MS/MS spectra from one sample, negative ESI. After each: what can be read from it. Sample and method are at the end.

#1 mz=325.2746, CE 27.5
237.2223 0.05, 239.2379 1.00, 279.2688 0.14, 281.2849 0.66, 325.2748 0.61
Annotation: Ion formula C20H37O3-; adduct and structure open.
Peak assignments: m/z 237.2223 C16H29O- (loss of C4H8O2); m/z 239.2379 C16H31O- (loss of C4H6O2); m/z 279.2688 C19H35O- (loss of CH2O2); m/z 281.2849 C19H37O- (loss of CO2); m/z 325.2748 C20H37O3- (precursor)

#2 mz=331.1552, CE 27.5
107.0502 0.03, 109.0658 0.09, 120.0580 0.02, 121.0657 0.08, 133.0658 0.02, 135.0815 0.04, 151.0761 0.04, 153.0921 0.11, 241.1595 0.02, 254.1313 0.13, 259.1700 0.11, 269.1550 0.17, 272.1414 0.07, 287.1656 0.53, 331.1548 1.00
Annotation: Ion C19H23O5-, likely [M-H]- of C19H24O5; structure open.
Peak assignments: m/z 107.0502 C7H7O-; m/z 109.0658 C7H9O-; m/z 121.0657 C8H9O-; m/z 133.0658 C9H9O-; m/z 135.0815 C9H11O-; m/z 151.0761 C9H11O2-; m/z 153.0921 C9H13O2-; m/z 241.1595 C17H21O- (loss of C2H2O4); m/z 254.1313 C17H18O2-•; m/z 259.1700 C17H23O2- (loss of C2O3); m/z 269.1550 C18H21O2- (loss of CH2O3); m/z 272.1414 C17H20O3-•; m/z 287.1656 C18H23O3- (loss of CO2); m/z 331.1548 C19H23O5- (precursor)
Ranked candidates for C19H24O5 [M-H]-: C=C1C2CCC3C(C2)(C(=O)OCC32C(=O)C=CC(C)(C)C2O)C1O: 0.10; CC1=CC(=O)C(O)C2(C)C1CC(=O)C1(C)C3C(=O)OC(CC12)C3C (in silico): 0.06; CC1=C(O)C(=O)CC2(C)C1CCC1(C)C3=C(CCC12)C(=O)OC3O (in silico): 0.03; other: 0.81

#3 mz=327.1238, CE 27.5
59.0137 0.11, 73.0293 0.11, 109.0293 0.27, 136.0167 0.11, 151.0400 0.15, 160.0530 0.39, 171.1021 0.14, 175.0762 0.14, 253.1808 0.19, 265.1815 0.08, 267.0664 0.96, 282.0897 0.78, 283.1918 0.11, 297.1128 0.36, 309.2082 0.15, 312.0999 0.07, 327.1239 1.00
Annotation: Ion formula C19H19O5-; adduct and structure open.
Peak assignments: m/z 59.0137 C2H3O2-; m/z 73.0293 C3H5O2-; m/z 109.0293 C6H5O2-; m/z 136.0167 C7H4O3-•; m/z 151.0400 C8H7O3-; m/z 160.0530 C10H8O2-•; m/z 175.0762 C11H11O2-; m/z 267.0664 C16H11O4- (loss of C3H8O); m/z 282.0897 C17H14O4-•; m/z 297.1128 C18H17O4- (loss of CH2O); m/z 327.1239 C19H19O5- (precursor)

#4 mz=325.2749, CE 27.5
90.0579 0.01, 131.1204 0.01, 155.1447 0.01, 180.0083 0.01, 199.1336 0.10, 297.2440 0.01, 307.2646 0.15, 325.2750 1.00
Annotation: Ion formula C20H37O3-; adduct and structure open.
Peak assignments: m/z 155.1447 C10H19O-; m/z 199.1336 C11H19O3-; m/z 297.2440 C18H33O3- (loss of C2H4); m/z 307.2646 C20H35O2- (loss of H2O); m/z 325.2750 C20H37O3- (precursor)

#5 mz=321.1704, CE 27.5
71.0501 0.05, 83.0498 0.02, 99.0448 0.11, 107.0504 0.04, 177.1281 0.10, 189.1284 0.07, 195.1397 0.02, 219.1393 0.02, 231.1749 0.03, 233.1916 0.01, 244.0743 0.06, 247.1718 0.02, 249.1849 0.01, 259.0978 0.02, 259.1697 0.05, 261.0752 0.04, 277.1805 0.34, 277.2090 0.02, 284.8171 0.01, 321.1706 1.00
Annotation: Ion formula C18H25O5-; adduct and structure open.
Peak assignments: m/z 71.0501 C4H7O-; m/z 83.0498 C5H7O-; m/z 99.0448 C5H7O2-; m/z 107.0504 C7H7O-; m/z 177.1281 C12H17O-; m/z 189.1284 C13H17O-; m/z 195.1397 C12H19O2-; m/z 219.1393 C14H19O2-; m/z 231.1749 C16H23O- (loss of C2H2O4); m/z 233.1916 C16H25O- (loss of C2O4); m/z 259.0978 C15H15O4- (loss of C3H10O); m/z 259.1697 C17H23O2- (loss of CH2O3); m/z 277.1805 C17H25O3- (loss of CO2); m/z 321.1706 C18H25O5- (precursor)

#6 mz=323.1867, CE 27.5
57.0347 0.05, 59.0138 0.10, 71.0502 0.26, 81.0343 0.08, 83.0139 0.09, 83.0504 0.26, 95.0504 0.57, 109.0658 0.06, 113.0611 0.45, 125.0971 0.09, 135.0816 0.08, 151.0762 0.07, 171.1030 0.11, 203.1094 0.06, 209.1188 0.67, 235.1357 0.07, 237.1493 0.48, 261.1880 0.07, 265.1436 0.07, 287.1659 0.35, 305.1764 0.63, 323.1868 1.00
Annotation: Ion C18H27O5-, likely [M-H]- of C18H28O5; structure open.
Peak assignments: m/z 57.0347 C3H5O-; m/z 59.0138 C2H3O2-; m/z 71.0502 C4H7O-; m/z 81.0343 C5H5O-; m/z 83.0139 C4H3O2-; m/z 83.0504 C5H7O-; m/z 95.0504 C6H7O-; m/z 109.0658 C7H9O-; m/z 113.0611 C6H9O2-; m/z 125.0971 C8H13O-; m/z 135.0816 C9H11O-; m/z 151.0762 C9H11O2-; m/z 171.1030 C9H15O3-; m/z 209.1188 C12H17O3-; m/z 237.1493 C14H21O3- (loss of C4H6O2); m/z 265.1436 C15H21O4- (loss of C3H6O); m/z 287.1659 C18H23O3- (loss of 2 H2O); m/z 305.1764 C18H25O4- (loss of H2O); m/z 323.1868 C18H27O5- (precursor)

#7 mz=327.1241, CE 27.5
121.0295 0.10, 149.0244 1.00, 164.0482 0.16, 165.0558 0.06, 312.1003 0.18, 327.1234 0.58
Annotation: Ion formula C19H19O5-; adduct and structure open.
Peak assignments: m/z 121.0295 C7H5O2-; m/z 149.0244 C8H5O3-; m/z 164.0482 C9H8O3-•; m/z 165.0558 C9H9O3-; m/z 312.1003 C18H16O5-•; m/z 327.1234 C19H19O5- (precursor)

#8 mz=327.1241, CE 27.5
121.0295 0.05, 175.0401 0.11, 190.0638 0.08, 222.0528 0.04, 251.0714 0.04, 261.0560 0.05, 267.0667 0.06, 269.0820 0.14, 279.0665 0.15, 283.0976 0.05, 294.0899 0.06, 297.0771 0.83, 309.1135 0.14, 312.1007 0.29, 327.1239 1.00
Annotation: Ion formula C19H19O5-; adduct and structure open.
Peak assignments: m/z 121.0295 C7H5O2-; m/z 175.0401 C10H7O3-; m/z 251.0714 C16H11O3- (loss of C3H8O2); m/z 261.0560 C17H9O3- (loss of C2H10O2); m/z 267.0667 C16H11O4- (loss of C3H8O); m/z 269.0820 C16H13O4- (loss of C3H6O); m/z 279.0665 C17H11O4- (loss of C2H8O); m/z 283.0976 C17H15O4- (loss of C2H4O); m/z 297.0771 C17H13O5- (loss of C2H6); m/z 309.1135 C19H17O4- (loss of H2O); m/z 312.1007 C18H16O5-•; m/z 327.1239 C19H19O5- (precursor)

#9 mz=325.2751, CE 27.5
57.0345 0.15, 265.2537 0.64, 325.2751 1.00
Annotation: Ion formula C20H37O3-; adduct and structure open.
Peak assignments: m/z 57.0345 C3H5O-; m/z 265.2537 C18H33O- (loss of C2H4O2); m/z 325.2751 C20H37O3- (precursor)

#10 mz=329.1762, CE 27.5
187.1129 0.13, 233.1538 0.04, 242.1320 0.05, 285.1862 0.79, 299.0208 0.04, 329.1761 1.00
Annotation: Ion C20H25O4-, likely [M-H]- of C20H26O4; structure open.
Peak assignments: m/z 187.1129 C13H15O-; m/z 233.1538 C15H21O2- (loss of C5H4O2); m/z 285.1862 C19H25O2- (loss of CO2); m/z 329.1761 C20H25O4- (precursor)
Ranked candidates for C20H26O4 [M-H]-: CC(C)c1cc2c(cc1O)C1(C(=O)O)CC(=O)CC(C)(C)C1CC2: 0.09; CC(C)c1c(O)ccc2c1CCC1C(C)(C(=O)O)CCC(=O)C21C (in silico): 0.04; CC(C)c1cc2c(cc1O)C1(C)C(=O)CCC(C)(C(=O)O)C1CC2 (in silico): 0.03; other: 0.84

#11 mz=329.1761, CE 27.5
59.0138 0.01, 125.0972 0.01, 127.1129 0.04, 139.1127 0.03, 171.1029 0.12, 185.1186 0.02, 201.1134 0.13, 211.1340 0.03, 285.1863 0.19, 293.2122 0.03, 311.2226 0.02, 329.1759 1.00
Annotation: Ion C20H25O4-, likely [M-H]- of C20H26O4; structure open.
Peak assignments: m/z 59.0138 C2H3O2-; m/z 125.0972 C8H13O-; m/z 127.1129 C8H15O-; m/z 139.1127 C9H15O-; m/z 171.1029 C9H15O3-; m/z 185.1186 C10H17O3-; m/z 201.1134 C10H17O4-; m/z 211.1340 C12H19O3-; m/z 285.1863 C19H25O2- (loss of CO2); m/z 329.1759 C20H25O4- (precursor)
Ranked candidates for C20H26O4 [M-H]-: Carnosol, CC(C)c1cc2c(c(O)c1O)C13CCCC(C)(C)C1CC2OC3=O: 0.22; C=C1CC23CC1CCC2C12CCCC(C)(COC1=O)C2C3C(=O)O: 0.12; C=C1CCC2C(C)(C(=O)O)CCCC2(C)C1C=C1OC(=O)C=C1C: 0.08; other: 0.58

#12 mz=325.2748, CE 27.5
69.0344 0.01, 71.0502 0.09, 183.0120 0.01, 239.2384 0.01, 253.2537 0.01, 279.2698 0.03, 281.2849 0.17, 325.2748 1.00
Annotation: Ion formula C20H37O3-; adduct and structure open.
Peak assignments: m/z 69.0344 C4H5O-; m/z 71.0502 C4H7O-; m/z 239.2384 C16H31O- (loss of C4H6O2); m/z 253.2537 C17H33O- (loss of C3H4O2); m/z 279.2698 C19H35O- (loss of CH2O2); m/z 281.2849 C19H37O- (loss of CO2); m/z 325.2748 C20H37O3- (precursor)

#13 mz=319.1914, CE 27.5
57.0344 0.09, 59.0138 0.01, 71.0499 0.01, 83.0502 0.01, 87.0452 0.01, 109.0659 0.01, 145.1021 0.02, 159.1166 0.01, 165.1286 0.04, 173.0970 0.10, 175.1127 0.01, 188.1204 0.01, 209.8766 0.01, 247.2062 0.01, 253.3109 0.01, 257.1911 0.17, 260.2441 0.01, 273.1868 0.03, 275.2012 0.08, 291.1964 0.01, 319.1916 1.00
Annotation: Ion formula C19H27O4-; adduct and structure open.
Peak assignments: m/z 57.0344 C3H5O-; m/z 59.0138 C2H3O2-; m/z 71.0499 C4H7O-; m/z 83.0502 C5H7O-; m/z 87.0452 C4H7O2-; m/z 109.0659 C7H9O-; m/z 145.1021 C11H13-; m/z 165.1286 C11H17O-; m/z 173.0970 C12H13O-; m/z 175.1127 C12H15O-; m/z 247.2062 C17H27O- (loss of C2O3); m/z 257.1911 C18H25O- (loss of CH2O3); m/z 273.1868 C18H25O2- (loss of CH2O2); m/z 275.2012 C18H27O2- (loss of CO2); m/z 291.1964 C18H27O3- (loss of CO); m/z 319.1916 C19H27O4- (precursor)

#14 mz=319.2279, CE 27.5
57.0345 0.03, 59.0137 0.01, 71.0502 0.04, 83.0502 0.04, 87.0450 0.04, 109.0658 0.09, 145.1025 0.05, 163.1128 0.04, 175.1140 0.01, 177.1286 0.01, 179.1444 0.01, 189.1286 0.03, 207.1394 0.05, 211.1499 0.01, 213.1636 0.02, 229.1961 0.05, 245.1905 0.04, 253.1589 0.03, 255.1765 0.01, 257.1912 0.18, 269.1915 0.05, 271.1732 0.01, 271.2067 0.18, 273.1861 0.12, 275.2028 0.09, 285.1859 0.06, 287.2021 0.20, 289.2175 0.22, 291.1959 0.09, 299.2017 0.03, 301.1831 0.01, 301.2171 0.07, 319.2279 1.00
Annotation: Ion formula C20H31O3-; adduct and structure open.
Peak assignments: m/z 57.0345 C3H5O-; m/z 59.0137 C2H3O2-; m/z 71.0502 C4H7O-; m/z 83.0502 C5H7O-; m/z 87.0450 C4H7O2-; m/z 109.0658 C7H9O-; m/z 145.1025 C11H13-; m/z 163.1128 C11H15O-; m/z 175.1140 C12H15O-; m/z 177.1286 C12H17O-; m/z 179.1444 C12H19O-; m/z 189.1286 C13H17O-; m/z 207.1394 C13H19O2-; m/z 229.1961 C17H25- (loss of C3H6O3); m/z 245.1905 C17H25O- (loss of C3H6O2); m/z 253.1589 C18H21O- (loss of C2H10O2); m/z 255.1765 C18H23O- (loss of C2H8O2); m/z 257.1912 C18H25O- (loss of C2H6O2); m/z 269.1915 C19H25O- (loss of CH6O2); m/z 271.2067 C19H27O- (loss of CH4O2); m/z 273.1861 C18H25O2- (loss of C2H6O); m/z 275.2028 C18H27O2- (loss of C2H4O); m/z 285.1859 C19H25O2- (loss of CH6O); m/z 287.2021 C19H27O2- (loss of CH4O); m/z 289.2175 C19H29O2- (loss of CH2O); m/z 291.1959 C18H27O3- (loss of C2H4); m/z 301.2171 C20H29O2- (loss of H2O); m/z 319.2279 C20H31O3- (precursor)

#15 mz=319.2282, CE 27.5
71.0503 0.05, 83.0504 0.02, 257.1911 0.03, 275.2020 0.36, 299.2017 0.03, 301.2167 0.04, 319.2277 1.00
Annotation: Ion formula C20H31O3-; adduct and structure open.
Peak assignments: m/z 71.0503 C4H7O-; m/z 83.0504 C5H7O-; m/z 257.1911 C18H25O- (loss of C2H6O2); m/z 275.2020 C18H27O2- (loss of C2H4O); m/z 301.2167 C20H29O2- (loss of H2O); m/z 319.2277 C20H31O3- (precursor)

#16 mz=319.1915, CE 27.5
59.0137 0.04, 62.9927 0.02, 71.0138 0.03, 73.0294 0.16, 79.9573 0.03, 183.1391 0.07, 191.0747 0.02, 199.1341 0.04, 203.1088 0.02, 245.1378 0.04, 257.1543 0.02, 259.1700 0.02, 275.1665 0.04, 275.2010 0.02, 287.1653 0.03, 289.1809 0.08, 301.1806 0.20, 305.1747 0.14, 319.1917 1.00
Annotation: Ion formula C19H27O4-; adduct and structure open.
Peak assignments: m/z 59.0137 C2H3O2-; m/z 71.0138 C3H3O2-; m/z 73.0294 C3H5O2-; m/z 183.1391 C11H19O2-; m/z 199.1341 C11H19O3-; m/z 203.1088 C13H15O2-; m/z 257.1543 C17H21O2- (loss of C2H6O2); m/z 259.1700 C17H23O2- (loss of C2H4O2); m/z 275.1665 C17H23O3- (loss of C2H4O); m/z 275.2010 C18H27O2- (loss of CO2); m/z 287.1653 C18H23O3- (loss of CH4O); m/z 289.1809 C18H25O3- (loss of CH2O); m/z 301.1806 C19H25O3- (loss of H2O); m/z 305.1747 C18H25O4- (loss of CH2); m/z 319.1917 C19H27O4- (precursor)

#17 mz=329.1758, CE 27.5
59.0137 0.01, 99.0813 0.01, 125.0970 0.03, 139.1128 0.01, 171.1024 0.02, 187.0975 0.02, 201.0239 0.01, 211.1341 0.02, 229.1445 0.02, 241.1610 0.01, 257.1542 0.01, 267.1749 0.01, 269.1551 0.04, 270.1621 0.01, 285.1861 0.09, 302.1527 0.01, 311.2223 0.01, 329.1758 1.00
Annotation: Ion formula C20H25O4-; adduct and structure open.
Peak assignments: m/z 59.0137 C2H3O2-; m/z 99.0813 C6H11O-; m/z 125.0970 C8H13O-; m/z 139.1128 C9H15O-; m/z 171.1024 C9H15O3-; m/z 187.0975 C9H15O4-; m/z 211.1341 C12H19O3-; m/z 229.1445 C12H21O4-; m/z 241.1610 C17H21O- (loss of C3H4O3); m/z 257.1542 C17H21O2- (loss of C3H4O2); m/z 267.1749 C19H23O- (loss of CH2O3); m/z 269.1551 C18H21O2- (loss of C2H4O2); m/z 285.1861 C19H25O2- (loss of CO2); m/z 329.1758 C20H25O4- (precursor)

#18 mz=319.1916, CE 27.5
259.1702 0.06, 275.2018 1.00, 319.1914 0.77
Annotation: Ion formula C19H27O4-; adduct and structure open.
Peak assignments: m/z 259.1702 C17H23O2- (loss of C2H4O2); m/z 275.2018 C18H27O2- (loss of CO2); m/z 319.1914 C19H27O4- (precursor)

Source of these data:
Species named by the depositors: Oryza sativa
Mass spectrometer: Q Exactive
Project: Reference metabolome of Oryza sativa, several tissues, redundant spectra removed
